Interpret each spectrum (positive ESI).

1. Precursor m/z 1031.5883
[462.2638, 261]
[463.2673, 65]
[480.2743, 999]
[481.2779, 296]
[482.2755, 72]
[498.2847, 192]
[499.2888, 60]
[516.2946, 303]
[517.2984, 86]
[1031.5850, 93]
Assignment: The ion is C52H91N2O14S2+. It comes off at 236 s.
Assigned peaks: 462.2638: C29H36NO4+; 1031.5850: C52H91N2O14S2+ precursor
Ranked candidates for C26H45NO7S [2M+H]+: taurohyocholic acid, CC(CCC(=O)NCCS(=O)(=O)O)C1CCC2C3C(O)C(O)C4CC(O)CCC4(C)C3CCC12C: 0.30; not listed: 0.70

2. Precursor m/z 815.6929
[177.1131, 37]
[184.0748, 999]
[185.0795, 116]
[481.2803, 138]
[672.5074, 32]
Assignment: Level 3: SM 42:1;O2 | C47H95N2O6P | [M+H]+. Only the total of carbons and double bonds is known. It comes off at 588 s.

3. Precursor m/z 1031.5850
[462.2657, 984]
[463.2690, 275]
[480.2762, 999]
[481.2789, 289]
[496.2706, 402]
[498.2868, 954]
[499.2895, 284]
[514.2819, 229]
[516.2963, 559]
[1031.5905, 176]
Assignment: The ion is C52H91N2O14S2+. It comes off at 258 s.
Assigned peaks: 462.2657: C29H36NO4+; 1031.5905: C52H91N2O14S2+ precursor

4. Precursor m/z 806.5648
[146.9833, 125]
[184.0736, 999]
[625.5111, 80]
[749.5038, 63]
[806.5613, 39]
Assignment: Ion C46H81NO8P+, likely [M+H]+ of C46H80NO8P; structure open. It comes off at 792 s.
Assigned peaks: 184.0736: C5H15NO4P+; 806.5613: C46H81NO8P+ precursor

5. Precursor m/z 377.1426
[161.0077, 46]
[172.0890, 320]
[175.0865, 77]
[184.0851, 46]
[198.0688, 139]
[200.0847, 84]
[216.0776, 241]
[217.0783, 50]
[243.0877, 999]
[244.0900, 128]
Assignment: [M+H]+ of C17H20N4O6: Riboflavin, Cc1cc2nc3c(=O)[nH]c(=O)nc-3n(CC(O)C(O)C(O)CO)c2cc1C. It comes off at 190 s.
Assigned peaks: 161.0077: C5H5O6+; 172.0890: C12H12O+•; 175.0865: C10H11N2O+; 198.0688: C13H10O2+•; 216.0776: C11H10N3O2+
Ranked candidates for C17H20N4O6 [M+H]+: Riboflavin, Cc1cc2nc3c(=O)[nH]c(=O)nc-3n(CC(O)C(O)C(O)CO)c2cc1C: 0.91; not listed: 0.09

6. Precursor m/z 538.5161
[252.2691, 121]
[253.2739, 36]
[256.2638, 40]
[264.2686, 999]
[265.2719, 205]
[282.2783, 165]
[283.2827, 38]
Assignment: Level 3: Cer 18:1;O2/16:0 | C34H67NO3 | [M+H]+. It comes off at 717 s.
Assigned peaks: 252.2691: C17H34N+; 256.2638: C16H34NO+; 264.2686: C18H34N+

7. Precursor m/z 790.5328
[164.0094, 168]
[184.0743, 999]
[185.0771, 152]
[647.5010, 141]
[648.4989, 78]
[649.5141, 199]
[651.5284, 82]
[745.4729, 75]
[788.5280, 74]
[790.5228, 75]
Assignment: The ion is C45H77NO8P+. Class: Glycerophospholipids. It comes off at 789 s.
Assigned peaks: 184.0743: C5H15NO4P+; 647.5010: C36H72O7P+

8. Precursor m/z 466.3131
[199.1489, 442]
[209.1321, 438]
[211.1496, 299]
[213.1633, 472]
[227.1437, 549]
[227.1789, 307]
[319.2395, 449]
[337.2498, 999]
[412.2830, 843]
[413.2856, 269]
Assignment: [M+H]+ of glycocholic acid (C26H43NO6); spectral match. CC(CCC(=O)NCC(=O)O)C1CCC2C3C(O)CC4CC(O)CCC4(C)C3CC(O)C12C. It comes off at 297 s.
Assigned peaks: 199.1489: C15H19+; 209.1321: C16H17+; 213.1633: C16H21+; 227.1437: C16H19O+; 227.1789: C17H23+; 412.2830: C23H40O6+•

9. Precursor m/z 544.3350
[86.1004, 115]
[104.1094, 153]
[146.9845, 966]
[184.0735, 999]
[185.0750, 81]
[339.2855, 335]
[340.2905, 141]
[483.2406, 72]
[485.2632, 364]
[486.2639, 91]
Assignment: The ion is C26H52NNaO7P+. It comes off at 398 s.
Assigned peaks: 146.9845: C4H4O4P+; 485.2632: C23H43NaO7P+ loss of C3H9N

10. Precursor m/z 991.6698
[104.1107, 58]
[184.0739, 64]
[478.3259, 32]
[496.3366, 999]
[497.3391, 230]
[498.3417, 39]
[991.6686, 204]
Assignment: The ion is C48H101N2O14P2+. It comes off at 395 s.
Assigned peaks: 184.0739: C5H15NO4P+; 991.6686: C48H101N2O14P2+ precursor

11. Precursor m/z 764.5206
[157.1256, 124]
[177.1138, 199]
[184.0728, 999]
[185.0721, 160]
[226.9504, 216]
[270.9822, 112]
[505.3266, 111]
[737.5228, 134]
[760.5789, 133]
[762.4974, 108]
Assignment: Precursor ion composition C43H75NO8P+; no structure assigned. It comes off at 652 s.
Assigned peaks: 184.0728: C5H15NO4P+

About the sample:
Sample origin: Mus musculus
MS platform: maXis 4G
Material: gallbladder
Treatment: PLT bile acid gavage
Extract: methanol-water (7:3)
Title: Bile acids gavage experiment
Accession: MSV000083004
